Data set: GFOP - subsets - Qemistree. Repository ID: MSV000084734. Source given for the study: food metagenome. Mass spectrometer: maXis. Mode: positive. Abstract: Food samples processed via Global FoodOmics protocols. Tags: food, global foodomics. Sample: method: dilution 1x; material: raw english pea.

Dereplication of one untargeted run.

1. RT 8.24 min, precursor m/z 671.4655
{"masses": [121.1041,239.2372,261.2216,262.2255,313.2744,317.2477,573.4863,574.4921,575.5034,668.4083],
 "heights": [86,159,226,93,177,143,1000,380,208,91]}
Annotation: Likely formula C37H67O8P ([M+H]+, ion C37H68O8P+). Class: Glycerophospholipids. Estimated probability 0.96.
Peaks: 575.5034 C37H67O4+ (HO4P lost); 573.4863 C37H65O4+ (H3PO4 lost); 317.2477 C21H33O2+; 313.2744 C19H37O3+; 261.2216 C18H29O+; 239.2372 C16H31O+

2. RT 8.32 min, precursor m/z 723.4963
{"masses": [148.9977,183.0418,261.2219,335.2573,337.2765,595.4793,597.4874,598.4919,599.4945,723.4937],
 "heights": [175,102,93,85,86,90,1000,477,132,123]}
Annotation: Likely formula C41H71O8P ([M+H]+, ion C41H72O8P+). Estimated probability 0.98.
Peaks: 723.4937 precursor; 335.2573 C21H35O3+; 261.2219 C18H29O+; 183.0418 C5H12O5P+
Possible structures for C41H71O8P [M+H]+ (probability): CCC=CCC=CCC=CCCCCCCCC(=O)OC(COC(=O)CCCCCCCC=CCC=CCCCCC)COP(=O)(O)OCC (0.47); not listed (0.53)

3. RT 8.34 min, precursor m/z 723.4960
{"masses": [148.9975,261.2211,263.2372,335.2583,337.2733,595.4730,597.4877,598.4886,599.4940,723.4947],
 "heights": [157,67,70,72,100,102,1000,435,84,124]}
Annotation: Likely formula C41H71O8P ([M+H]+, ion C41H72O8P+). Estimated probability 0.98.
Peaks: 723.4947 precursor; 595.4730 C39H63O4+; 337.2733 C21H37O3+; 335.2583 C21H35O3+; 263.2372 C18H31O+; 261.2211 C18H29O+
Possible structures for C41H71O8P [M+H]+ (probability): CCC=CCC=CCC=CCCCCCCCC(=O)OC(COC(=O)CCCCCCCC=CCC=CCCCCC)COP(=O)(O)OCC (0.47); not listed (0.53)

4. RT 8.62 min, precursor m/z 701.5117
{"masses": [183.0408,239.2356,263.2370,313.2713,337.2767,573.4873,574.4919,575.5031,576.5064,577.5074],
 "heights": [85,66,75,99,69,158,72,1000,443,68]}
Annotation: Composition C39H74O8P+; not identified further. Another ion of the same compound would help confirm this. Estimated probability 0.94.
Peaks: 575.5031 C37H67O4+; 573.4873 C37H65O4+; 263.2370 C18H31O+; 183.0408 C5H12O5P+

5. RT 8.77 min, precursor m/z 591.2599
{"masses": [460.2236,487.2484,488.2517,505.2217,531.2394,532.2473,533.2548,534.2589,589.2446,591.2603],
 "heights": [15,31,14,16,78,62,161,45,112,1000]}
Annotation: No annotation.

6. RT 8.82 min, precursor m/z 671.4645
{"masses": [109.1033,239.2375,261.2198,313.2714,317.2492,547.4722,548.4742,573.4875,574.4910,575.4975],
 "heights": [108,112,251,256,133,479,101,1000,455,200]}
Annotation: Likely formula C37H67O8P ([M+H]+, ion C37H68O8P+). Estimated probability 0.98.
Peaks: 573.4875 C37H65O4+ (H3PO4 lost); 547.4722 C35H63O4+; 239.2375 C16H31O+

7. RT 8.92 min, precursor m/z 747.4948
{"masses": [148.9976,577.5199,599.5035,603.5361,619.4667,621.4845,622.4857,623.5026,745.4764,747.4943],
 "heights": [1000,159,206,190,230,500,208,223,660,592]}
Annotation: CCCCCC=CCC=CCCCCCCCC(=O)OCC(COP(=O)(O)OCC)OC(=O)CCCCCCCC=CCC=CCCCCC or a close isomer (C41H73O8P, [M+Na]+). Class: Glycerophospholipids. Estimated probability 0.95.
Peaks: 747.4943 precursor; 623.5026 C39H68NaO4+; 603.5361 C39H71O4+; 577.5199 C37H69O4+; 148.9976 C2H7NaO4P+
Possible structures for C41H73O8P [M+Na]+ (probability): CCCCCC=CCC=CCCCCCCCC(=O)OCC(COP(=O)(O)OCC)OC(=O)CCCCCCCC=CCC=CCCCCC (0.21); CCCCCC=CCC=CCC=CCC=CCCCC(=O)OC(COC(=O)CCCCCCCCCCCCCCC)COP(=O)(O)OCC (0.09); CCCCC=CCC=CCCCCCCCC(=O)OCC(COP(=O)(O)OCC)OC(=O)CCCCCCCC=CCC=CCCCCCC (0.03); not listed (0.67)

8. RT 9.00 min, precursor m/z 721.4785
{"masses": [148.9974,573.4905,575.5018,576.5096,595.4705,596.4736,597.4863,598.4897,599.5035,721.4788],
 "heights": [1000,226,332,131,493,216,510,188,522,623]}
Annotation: CCC=CCC=CCC=CCCCCCCCC(=O)OC(COC(=O)CCCCCCCCCCCCCCC)COP(=O)(O)OCC or a close isomer (C39H71O8P, [M+Na]+). Class: Glycerophospholipids. Estimated probability 0.93.
Peaks: 721.4788 precursor; 599.5035 C37H68NaO4+; 597.4863 C37H66NaO4+; 573.4905 C37H65O4+; 148.9974 C2H7NaO4P+
Possible structures for C39H71O8P [M+Na]+ (probability): CCC=CCC=CCC=CCCCCCCCC(=O)OC(COC(=O)CCCCCCCCCCCCCCC)COP(=O)(O)OCC (0.22); CCCC=CCC=CCCCCCCCC(=O)OC(COC(=O)CCCCCCCC=CCCCCCCCC)COP(=O)(O)OCC (0.04); CCC=CCC=CCC=CCCCCCCCCCC(=O)OC(COC(=O)CCCCCCCCCCCCC)COP(=O)(O)OCC (0.03); not listed (0.71)

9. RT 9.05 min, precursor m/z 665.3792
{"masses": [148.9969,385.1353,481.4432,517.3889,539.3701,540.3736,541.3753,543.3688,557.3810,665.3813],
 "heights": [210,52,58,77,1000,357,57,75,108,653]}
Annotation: Not annotated.

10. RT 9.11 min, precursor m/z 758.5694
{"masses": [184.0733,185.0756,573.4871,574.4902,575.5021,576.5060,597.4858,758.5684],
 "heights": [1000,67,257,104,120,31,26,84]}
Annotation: phosphatidylcholine; PC 34:2; C42H80NO8P; [M+H]+. Only the total of carbons and double bonds is known.
Peaks: 758.5684 precursor; 575.5021 C37H67O4+; 573.4871 C37H65O4+; 184.0733 C5H15NO4P+

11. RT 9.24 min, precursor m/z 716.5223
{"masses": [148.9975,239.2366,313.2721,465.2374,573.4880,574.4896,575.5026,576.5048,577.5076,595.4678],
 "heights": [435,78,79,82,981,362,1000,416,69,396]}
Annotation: PE 34:2, C39H74NO8P, [M+H]+; phosphatidylethanolamine by its class-specific fragments.
Peaks: 595.4678 C32H68O7P+; 575.5026 C37H67O4+; 573.4880 C37H65O4+; 239.2366 C16H31O+

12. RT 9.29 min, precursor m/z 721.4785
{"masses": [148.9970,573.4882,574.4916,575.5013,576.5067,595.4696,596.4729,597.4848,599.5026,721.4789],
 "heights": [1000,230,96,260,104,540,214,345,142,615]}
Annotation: CCC=CCC=CCC=CCCCCCCCC(=O)OC(COC(=O)CCCCCCCCCCCCCCC)COP(=O)(O)OCC or a close isomer (C39H71O8P, [M+Na]+). Estimated probability 0.92.
Peaks: 721.4789 precursor; 599.5026 C37H68NaO4+; 597.4848 C37H66NaO4+; 148.9970 C2H7NaO4P+
Possible structures for C39H71O8P [M+Na]+ (probability): CCC=CCC=CCC=CCCCCCCCC(=O)OC(COC(=O)CCCCCCCCCCCCCCC)COP(=O)(O)OCC (0.22); CCCC=CCC=CCCCCCCCC(=O)OC(COC(=O)CCCCCCCC=CCCCCCCCC)COP(=O)(O)OCC (0.04); CCC=CCC=CCC=CCCCCCCCCCC(=O)OC(COC(=O)CCCCCCCCCCCCC)COP(=O)(O)OCC (0.03); not listed (0.71)

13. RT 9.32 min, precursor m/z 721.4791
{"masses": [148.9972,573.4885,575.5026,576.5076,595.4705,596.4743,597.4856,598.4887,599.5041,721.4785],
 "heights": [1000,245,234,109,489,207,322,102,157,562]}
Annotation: CCC=CCC=CCC=CCCCCCCCC(=O)OC(COC(=O)CCCCCCCCCCCCCCC)COP(=O)(O)OCC or a close isomer (C39H71O8P, [M+Na]+). Class: Glycerophospholipids. Estimated probability 0.92.
Peaks: 721.4785 precursor; 597.4856 C37H66NaO4+; 573.4885 C37H65O4+; 148.9972 C2H7NaO4P+
Possible structures for C39H71O8P [M+Na]+ (probability): CCC=CCC=CCC=CCCCCCCCC(=O)OC(COC(=O)CCCCCCCCCCCCCCC)COP(=O)(O)OCC (0.22); CCCC=CCC=CCCCCCCCC(=O)OC(COC(=O)CCCCCCCC=CCCCCCCCC)COP(=O)(O)OCC (0.04); CCC=CCC=CCC=CCCCCCCCCCC(=O)OC(COC(=O)CCCCCCCCCCCCC)COP(=O)(O)OCC (0.03); not listed (0.71)

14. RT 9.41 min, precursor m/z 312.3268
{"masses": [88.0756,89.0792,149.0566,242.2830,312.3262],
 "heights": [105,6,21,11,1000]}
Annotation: Composition C20H42NO+; not identified further. Estimated probability 0.99.
Peaks: 312.3262 precursor; 88.0756 C4H10NO+

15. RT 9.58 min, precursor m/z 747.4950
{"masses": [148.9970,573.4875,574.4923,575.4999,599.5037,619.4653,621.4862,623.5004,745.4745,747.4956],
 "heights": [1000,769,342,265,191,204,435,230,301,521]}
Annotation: CCCCCC=CCC=CCCCCCCCC(=O)OCC(COP(=O)(O)OCC)OC(=O)CCCCCCCC=CCC=CCCCCC or a close isomer (C41H73O8P, [M+Na]+). Class: Glycerophospholipids. Estimated probability 0.90.
Peaks: 747.4956 precursor; 623.5004 C39H68NaO4+; 575.4999 C35H68NaO4+; 148.9970 C2H7NaO4P+
Possible structures for C41H73O8P [M+Na]+ (probability): CCCCCC=CCC=CCCCCCCCC(=O)OCC(COP(=O)(O)OCC)OC(=O)CCCCCCCC=CCC=CCCCCC (0.17); CCCCCC=CCC=CCC=CCC=CCCCC(=O)OC(COC(=O)CCCCCCCCCCCCCCC)COP(=O)(O)OCC (0.12); CCC=CCC=CCC=CCC=CCCC(=O)OC(COC(=O)CCCCCCCCCCCCCCCCCCC)COP(=O)(O)OCC (0.06); not listed (0.65)

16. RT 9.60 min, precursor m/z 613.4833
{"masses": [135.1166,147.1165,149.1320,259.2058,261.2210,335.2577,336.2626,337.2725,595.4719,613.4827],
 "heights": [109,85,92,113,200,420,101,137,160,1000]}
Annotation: Composition C39H65O5+; not identified further. Class: Glycerolipids. Estimated probability 0.99.
Peaks: 613.4827 precursor; 595.4719 C39H63O4+ (H2O lost); 337.2725 C21H37O3+; 335.2577 C21H35O3+; 261.2210 C18H29O+; 259.2058 C18H27O+; 149.1320 C11H17+; 147.1165 C11H15+; 135.1166 C10H15+

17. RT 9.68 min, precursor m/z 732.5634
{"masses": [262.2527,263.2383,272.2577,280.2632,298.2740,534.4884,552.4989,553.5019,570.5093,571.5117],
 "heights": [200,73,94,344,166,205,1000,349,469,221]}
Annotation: Likely formula C40H77NO10 ([M+H]+, ion C40H78NO10+). Estimated probability 0.99.
Peaks: 570.5093 C34H68NO5+; 552.4989 C34H66NO4+; 534.4884 C34H64NO3+; 298.2740 C18H36NO2+; 280.2632 C18H34NO+; 272.2577 C16H34NO2+; 263.2383 C18H31O+; 262.2527 C18H32N+

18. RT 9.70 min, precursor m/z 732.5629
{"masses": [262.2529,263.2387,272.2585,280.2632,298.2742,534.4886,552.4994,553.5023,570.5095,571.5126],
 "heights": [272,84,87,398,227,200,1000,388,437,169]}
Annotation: Likely formula C40H77NO10 ([M+H]+, ion C40H78NO10+). Estimated probability 0.99.
Peaks: 570.5095 C34H68NO5+; 552.4994 C34H66NO4+; 534.4886 C34H64NO3+; 298.2742 C18H36NO2+; 280.2632 C18H34NO+; 272.2585 C16H34NO2+; 262.2529 C18H32N+

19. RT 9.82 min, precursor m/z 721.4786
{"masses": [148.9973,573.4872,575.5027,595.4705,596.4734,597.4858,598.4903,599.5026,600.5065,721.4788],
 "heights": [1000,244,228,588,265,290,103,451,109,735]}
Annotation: CCC=CCC=CCC=CCCCCCCCC(=O)OC(COC(=O)CCCCCCCCCCCCCCC)COP(=O)(O)OCC or a close isomer (C39H71O8P, [M+Na]+). Class: Glycerophospholipids. Estimated probability 0.93.
Peaks: 721.4788 precursor; 599.5026 C37H68NaO4+; 597.4858 C37H66NaO4+; 148.9973 C2H7NaO4P+
Possible structures for C39H71O8P [M+Na]+ (probability): CCC=CCC=CCC=CCCCCCCCC(=O)OC(COC(=O)CCCCCCCCCCCCCCC)COP(=O)(O)OCC (0.29); CCCC=CCC=CCCCCCCCC(=O)OC(COC(=O)CCCCCCCC=CCCCCCCCC)COP(=O)(O)OCC (0.04); CCC=CCC=CCC=CCCCCCCCCCC(=O)OC(COC(=O)CCCCCCCCCCCCC)COP(=O)(O)OCC (0.03); not listed (0.64)

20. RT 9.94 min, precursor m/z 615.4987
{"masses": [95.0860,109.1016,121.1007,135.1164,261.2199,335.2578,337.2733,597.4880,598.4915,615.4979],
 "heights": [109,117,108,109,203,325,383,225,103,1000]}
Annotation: Best ion formula, uncertain: C39H67O5+.
Peaks: 615.4979 precursor; 597.4880 C39H65O4+ (H2O lost); 337.2733 C21H37O3+; 335.2578 C21H35O3+; 135.1164 C10H15+; 121.1007 C9H13+; 109.1016 C8H13+; 95.0860 C7H11+

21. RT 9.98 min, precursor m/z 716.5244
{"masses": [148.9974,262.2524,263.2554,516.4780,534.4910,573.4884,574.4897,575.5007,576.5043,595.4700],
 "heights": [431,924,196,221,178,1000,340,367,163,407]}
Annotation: [M+H]+ of PE 34:2, C39H74NO8P (rule-based lipid annotation). Sum composition; the individual chains are not resolved.
Peaks: 595.4700 C32H68O7P+; 573.4884 C37H65O4+; 516.4780 C34H62NO2+; 262.2524 C18H32N+

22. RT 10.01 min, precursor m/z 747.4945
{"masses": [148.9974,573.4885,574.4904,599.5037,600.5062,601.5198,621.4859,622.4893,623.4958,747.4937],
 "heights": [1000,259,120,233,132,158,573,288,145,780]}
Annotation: Likely formula C41H73O8P ([M+Na]+, ion C41H73NaO8P+). Class: Glycerophospholipids. Estimated probability 0.94.
Peaks: 747.4937 precursor; 601.5198 C39H69O4+; 573.4885 C37H65O4+; 148.9974 C2H7NaO4P+
Possible structures for C41H73O8P [M+Na]+ (probability): CCCCCC=CCC=CCCCCCCCC(=O)OCC(COP(=O)(O)OCC)OC(=O)CCCCCCCC=CCC=CCCCCC (0.30); CCCC=CCC=CCCCCCCCC(=O)OCC(COP(=O)(O)OCC)OC(=O)CCCCCCCCCC=CCC=CCCCCC (0.07); CCCCC=CCC=CCCCCCCCC(=O)OCC(COP(=O)(O)OCC)OC(=O)CCCCCCCC=CCC=CCCCCCC (0.03); not listed (0.60)

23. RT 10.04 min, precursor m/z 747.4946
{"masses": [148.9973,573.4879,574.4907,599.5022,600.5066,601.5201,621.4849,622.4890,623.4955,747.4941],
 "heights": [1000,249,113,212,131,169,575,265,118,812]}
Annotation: Likely formula C41H73O8P ([M+Na]+, ion C41H73NaO8P+). Class: Glycerophospholipids. Estimated probability 0.94.
Peaks: 747.4941 precursor; 601.5201 C39H69O4+; 148.9973 C2H7NaO4P+
Possible structures for C41H73O8P [M+Na]+ (probability): CCCCCC=CCC=CCCCCCCCC(=O)OCC(COP(=O)(O)OCC)OC(=O)CCCCCCCC=CCC=CCCCCC (0.30); CCCC=CCC=CCCCCCCCC(=O)OCC(COP(=O)(O)OCC)OC(=O)CCCCCCCCCC=CCC=CCCCCC (0.07); CCCCC=CCC=CCCCCCCCC(=O)OCC(COP(=O)(O)OCC)OC(=O)CCCCCCCC=CCC=CCCCCCC (0.03); not listed (0.60)

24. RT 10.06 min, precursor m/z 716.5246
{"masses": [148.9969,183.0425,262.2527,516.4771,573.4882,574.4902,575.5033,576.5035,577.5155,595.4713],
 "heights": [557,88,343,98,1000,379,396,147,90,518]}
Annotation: phosphatidylethanolamine; PE 34:2; C39H74NO8P; [M+H]+.
Peaks: 595.4713 C32H68O7P+; 575.5033 C37H67O4+; 573.4882 C37H65O4+; 516.4771 C34H62NO2+; 262.2527 C18H32N+; 183.0425 C5H12O5P+

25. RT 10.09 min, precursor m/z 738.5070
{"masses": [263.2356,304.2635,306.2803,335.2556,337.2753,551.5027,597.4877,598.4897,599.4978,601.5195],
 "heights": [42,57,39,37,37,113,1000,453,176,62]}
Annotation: Level 3: PE 36:5 | C41H72NO8P | [M+H]+.
Peaks: 601.5195 C39H69O4+; 597.4877 C39H65O4+; 551.5027 C35H67O4+; 304.2635 C20H34NO+

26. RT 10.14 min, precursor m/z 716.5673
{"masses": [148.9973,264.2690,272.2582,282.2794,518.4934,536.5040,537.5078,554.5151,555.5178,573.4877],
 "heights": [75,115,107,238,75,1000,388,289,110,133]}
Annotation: Likely formula C40H77NO9 ([M+H]+, ion C40H78NO9+). Class: Sphingolipids. Estimated probability 0.98.
Peaks: 573.4877 C37H65O4+; 554.5151 C34H68NO4+; 536.5040 C34H66NO3+; 518.4934 C34H64NO2+; 282.2794 C18H36NO+; 272.2582 C16H34NO2+; 264.2690 C18H34N+

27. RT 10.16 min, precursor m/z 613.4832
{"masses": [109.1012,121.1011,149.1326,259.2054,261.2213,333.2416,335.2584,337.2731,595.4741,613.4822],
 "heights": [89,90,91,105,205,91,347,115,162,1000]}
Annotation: Composition C39H65O5+; not identified further. Class: Glycerolipids. Estimated probability 1.00.
Peaks: 613.4822 precursor; 595.4741 C39H63O4+ (H2O lost); 337.2731 C21H37O3+; 335.2584 C21H35O3+; 333.2416 C21H33O3+; 261.2213 C18H29O+; 259.2054 C18H27O+; 149.1326 C11H17+; 121.1011 C9H13+; 109.1012 C8H13+

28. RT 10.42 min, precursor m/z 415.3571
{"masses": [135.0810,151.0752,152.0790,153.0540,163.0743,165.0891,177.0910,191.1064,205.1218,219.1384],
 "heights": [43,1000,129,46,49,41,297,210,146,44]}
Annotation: Best ion formula, uncertain: C28H47O2+. Class: Prenol lipids. Estimated probability 0.87.
Peaks: 219.1384 C14H19O2+; 205.1218 C13H17O2+; 191.1064 C12H15O2+; 177.0910 C11H13O2+; 151.0752 C9H11O2+; 135.0810 C9H11O+

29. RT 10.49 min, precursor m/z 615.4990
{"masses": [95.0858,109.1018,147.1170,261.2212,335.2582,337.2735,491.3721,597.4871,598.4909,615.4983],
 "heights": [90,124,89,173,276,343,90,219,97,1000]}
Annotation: Composition C39H67O5+; not identified further. Class: Glycerolipids. Estimated probability 1.00.
Peaks: 615.4983 precursor; 597.4871 C39H65O4+ (H2O lost); 491.3721 C30H51O5+; 337.2735 C21H37O3+; 335.2582 C21H35O3+; 261.2212 C18H29O+; 147.1170 C11H15+; 109.1018 C8H13+; 95.0858 C7H11+

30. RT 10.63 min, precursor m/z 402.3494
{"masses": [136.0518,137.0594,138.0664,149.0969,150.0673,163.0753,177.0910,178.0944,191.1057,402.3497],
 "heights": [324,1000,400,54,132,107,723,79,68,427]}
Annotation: Unassigned.
